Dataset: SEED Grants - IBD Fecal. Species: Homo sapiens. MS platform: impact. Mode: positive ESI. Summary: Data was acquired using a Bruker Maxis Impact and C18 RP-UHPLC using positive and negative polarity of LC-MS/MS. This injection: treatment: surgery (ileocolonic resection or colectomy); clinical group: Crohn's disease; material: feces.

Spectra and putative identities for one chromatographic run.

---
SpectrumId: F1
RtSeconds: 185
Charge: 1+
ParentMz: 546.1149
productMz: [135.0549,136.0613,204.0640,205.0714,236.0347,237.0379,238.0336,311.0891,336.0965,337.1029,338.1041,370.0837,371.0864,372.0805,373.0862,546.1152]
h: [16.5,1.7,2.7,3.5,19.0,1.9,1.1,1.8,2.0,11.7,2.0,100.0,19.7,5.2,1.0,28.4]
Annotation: C22H23F3N3O8S+; most likely C22H22F3N3O8S as [M+H]+. No structure assigned. Estimated probability 0.97.
Candidates for C22H22F3N3O8S [M+H]+, with the chance of each: Cc1c(OCC(F)(F)F)ccnc1CSc1nc2ccc(OC3OC(C(=O)O)C(O)C(O)C3O)cc2[nH]1 0.45; Cc1c(OCC(F)(F)F)ccnc1CSc1nc2c(OC3OC(C(=O)O)C(O)C(O)C3O)cccc2[nH]1 (in silico) 0.04; Cc1c(OCC(F)(F)F)ccnc1CSc1nc2c(O)cccc2n1C1OC(C(=O)O)C(O)C(O)C1O (in silico) 0.03; other 0.48
Peak formulas, by exact mass: 546.1152: C22H23F3N3O8S+ (precursor); 135.0549: C7H7N2O+

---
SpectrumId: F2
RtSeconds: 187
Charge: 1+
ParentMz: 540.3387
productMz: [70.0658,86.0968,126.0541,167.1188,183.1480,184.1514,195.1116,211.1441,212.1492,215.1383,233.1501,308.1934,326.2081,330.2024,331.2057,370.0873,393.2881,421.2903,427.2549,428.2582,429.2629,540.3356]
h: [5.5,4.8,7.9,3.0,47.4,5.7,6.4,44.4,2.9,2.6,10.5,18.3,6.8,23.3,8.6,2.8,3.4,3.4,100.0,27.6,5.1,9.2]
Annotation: C26H46N5O7+; most likely C26H45N5O7 as [M+H]+. No structure assigned. Estimated probability 0.97.
Candidates for C26H45N5O7 [M+H]+, with the chance of each: CCC(C)C(N)C(=O)N1CCCC1C(=O)N1CCCC1C(=O)NC(CC(C)C)C(=O)NC(C(=O)O)C(C)O 0.46; CCC(C)C(N)C(=O)N1CCCC1C(=O)N1CCCC1C(=O)NC(C(=O)NC(C(=O)O)C(C)O)C(C)CC (in silico) 0.04; CC(C)CC(N)C(=O)N1CCCC1C(=O)N1CCCC1C(=O)NC(CC(C)C)C(=O)NC(C(=O)O)C(C)O (in silico) 0.03; other 0.47
Peak formulas, by exact mass: 540.3356: C26H46N5O7+ (precursor); 427.2549: C20H35N4O6+ (loss of C6H11NO); 330.2024: C15H28N3O5+; 326.2081: C16H28N3O4+; 308.1934: C11H26N5O5+; 233.1501: C10H21N2O4+; 211.1441: C11H19N2O2+; 86.0968: C5H12N+; 70.0658: C4H8N+

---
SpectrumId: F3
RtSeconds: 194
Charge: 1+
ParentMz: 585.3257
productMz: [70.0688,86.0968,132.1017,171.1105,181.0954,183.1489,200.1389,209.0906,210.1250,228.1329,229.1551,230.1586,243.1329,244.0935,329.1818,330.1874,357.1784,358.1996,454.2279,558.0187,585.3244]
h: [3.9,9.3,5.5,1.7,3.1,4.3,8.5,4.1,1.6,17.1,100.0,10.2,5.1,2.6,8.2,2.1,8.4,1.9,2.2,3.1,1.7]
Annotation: C26H45N6O9+; most likely C26H44N6O9 as [M+H]+. No structure assigned. Estimated probability 0.93.
Peak formulas, by exact mass: 585.3244: C26H45N6O9+ (precursor); 357.1784: C15H25N4O6+; 229.1551: C11H21N2O3+; 228.1329: C8H16N6O2+•; 200.1389: C9H18N3O2+; 183.1489: C10H19N2O+; 132.1017: C6H14NO2+; 86.0968: C5H12N+

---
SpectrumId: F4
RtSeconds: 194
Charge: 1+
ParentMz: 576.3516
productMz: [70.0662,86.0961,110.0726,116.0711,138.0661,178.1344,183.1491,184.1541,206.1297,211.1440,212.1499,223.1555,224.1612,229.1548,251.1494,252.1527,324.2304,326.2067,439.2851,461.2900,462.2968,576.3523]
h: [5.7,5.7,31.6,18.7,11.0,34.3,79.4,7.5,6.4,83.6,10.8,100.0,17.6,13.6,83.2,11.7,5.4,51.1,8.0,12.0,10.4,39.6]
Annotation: C28H46N7O6+; most likely C28H45N7O6 as [M+H]+. No structure assigned. Estimated probability 0.98.
Candidates for C28H45N7O6 [M+H]+, with the chance of each: CC(C)CC(NC(=O)C1CCCN1C(=O)C(CC(C)C)NC(=O)C(N)Cc1cnc[nH]1)C(=O)N1CCCC1C(=O)O 0.30; CC(C)CC(N)C(=O)NC(Cc1cnc[nH]1)C(=O)N1CCCC1C(=O)NC(CC(C)C)C(=O)N1CCCC1C(=O)O (in silico) 0.04; other 0.66
Peak formulas, by exact mass: 576.3523: C28H46N7O6+ (precursor); 229.1548: C11H21N2O3+; 223.1555: C11H19N4O+; 211.1440: C11H19N2O2+; 206.1297: C11H16N3O+; 183.1491: C10H19N2O+; 178.1344: C10H16N3+; 138.0661: C6H8N3O+; 116.0711: C5H10NO2+; 86.0961: C5H12N+; 70.0662: C4H8N+

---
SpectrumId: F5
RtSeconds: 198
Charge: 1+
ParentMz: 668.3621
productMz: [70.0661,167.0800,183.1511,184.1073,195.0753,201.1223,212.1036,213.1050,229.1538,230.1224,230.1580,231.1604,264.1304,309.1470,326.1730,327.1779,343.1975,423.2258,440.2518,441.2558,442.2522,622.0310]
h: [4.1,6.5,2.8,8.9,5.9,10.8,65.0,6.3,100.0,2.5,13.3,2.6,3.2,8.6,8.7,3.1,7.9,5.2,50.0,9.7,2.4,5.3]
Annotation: C30H50N7O10+; most likely C30H49N7O10 as [M+H]+. No structure assigned. Class: Peptidomimetics. Estimated probability 1.00.
Peak formulas, by exact mass: 309.1470: C16H17N6O+; 212.1036: C9H14N3O3+; 70.0661: C4H8N+

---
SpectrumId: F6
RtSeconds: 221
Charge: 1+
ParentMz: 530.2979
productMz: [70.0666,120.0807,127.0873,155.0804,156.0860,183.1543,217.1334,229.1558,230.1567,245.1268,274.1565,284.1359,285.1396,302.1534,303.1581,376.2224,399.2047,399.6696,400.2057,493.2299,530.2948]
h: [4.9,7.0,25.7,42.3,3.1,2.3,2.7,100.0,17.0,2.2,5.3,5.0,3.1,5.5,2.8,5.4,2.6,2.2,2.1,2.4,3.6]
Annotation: C27H40N5O6+; most likely C27H39N5O6 as [M+H]+. No structure assigned. Estimated probability 0.99.
Candidates for C27H39N5O6 [M+H]+, with the chance of each: CCC(C)C(NC(=O)C1CCCN1C(=O)C(Cc1ccccc1)NC(=O)C1CCCN1C(=O)CN)C(=O)O 0.49; CC(C)CC(NC(=O)C1CCCN1C(=O)C(Cc1ccccc1)NC(=O)C1CCCN1C(=O)CN)C(=O)O 0.21; other 0.30
Peak formulas, by exact mass: 530.2948: C27H40N5O6+ (precursor); 376.2224: C20H30N3O4+ (loss of C7H10N2O2); 284.1359: C11H18N5O4+; 229.1558: C11H21N2O3+; 155.0804: C5H9N5O+•; 127.0873: C6H11N2O+; 120.0807: C8H10N+

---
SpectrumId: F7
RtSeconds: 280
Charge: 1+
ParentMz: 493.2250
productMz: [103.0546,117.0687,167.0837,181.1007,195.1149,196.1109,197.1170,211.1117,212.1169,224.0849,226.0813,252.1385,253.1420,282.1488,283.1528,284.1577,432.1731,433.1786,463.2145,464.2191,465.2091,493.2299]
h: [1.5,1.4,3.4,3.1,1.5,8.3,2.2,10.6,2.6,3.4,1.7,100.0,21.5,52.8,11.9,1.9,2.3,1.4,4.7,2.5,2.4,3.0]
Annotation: C29H34ClN2O3+; most likely C29H33ClN2O3 as [M+H]+. No structure assigned. Class: Benzene and substituted derivatives. Estimated probability 0.93.
Candidates for C29H33ClN2O3 [M+H]+, with the chance of each: loperamide oxide, CN(C)C(=O)C(CC[N+]1([O-])CCC(O)(c2ccc(Cl)cc2)CC1)(c1ccccc1)c1ccccc1 0.32; CN(CO)C(=O)C(CCN1CCC(O)(c2ccc(Cl)cc2)CC1)(c1ccccc1)c1ccccc1 (in silico) 0.13; other 0.55
Peak formulas, by exact mass: 493.2299: C29H34ClN2O3+ (precursor); 463.2145: C28H32ClN2O2+ (loss of CH2O); 282.1488: C18H20NO2+; 252.1385: C17H18NO+; 211.1117: C15H15O+; 196.1109: C8H19ClNO2+

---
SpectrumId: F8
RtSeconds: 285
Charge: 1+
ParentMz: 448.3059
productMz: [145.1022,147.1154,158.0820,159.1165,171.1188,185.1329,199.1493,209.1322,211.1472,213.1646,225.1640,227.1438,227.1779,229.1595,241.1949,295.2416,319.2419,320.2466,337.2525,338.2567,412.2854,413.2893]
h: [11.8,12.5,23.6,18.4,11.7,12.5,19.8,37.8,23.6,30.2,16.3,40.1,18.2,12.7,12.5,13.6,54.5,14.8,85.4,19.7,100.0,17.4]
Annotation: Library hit: glycocholic acid; C26H43NO6; [M+H-H2O]+; CC(CCC(O)=NCC(=O)O)C1CCC2C3C(O)CC4CC(O)CCC4(C)C3CC(O)C12C.
Peak formulas, by exact mass: 412.2854: C26H38NO3+ (loss of 2 H2O); 337.2525: C24H33O+ (loss of C2H9NO4); 319.2419: C24H31+ (loss of C2H11NO5); 295.2416: C22H31+ (loss of C4H11NO5); 241.1949: C18H25+; 229.1595: C16H21O+; 227.1438: C16H19O+; 225.1640: C17H21+; 213.1646: C16H21+; 209.1322: C16H17+; 199.1493: C15H19+; 185.1329: C14H17+; 159.1165: C12H15+; 158.0820: C7H12NO3+ (piece *C(C)CCC(O)=NCC(=O)O); 145.1022: C11H13+
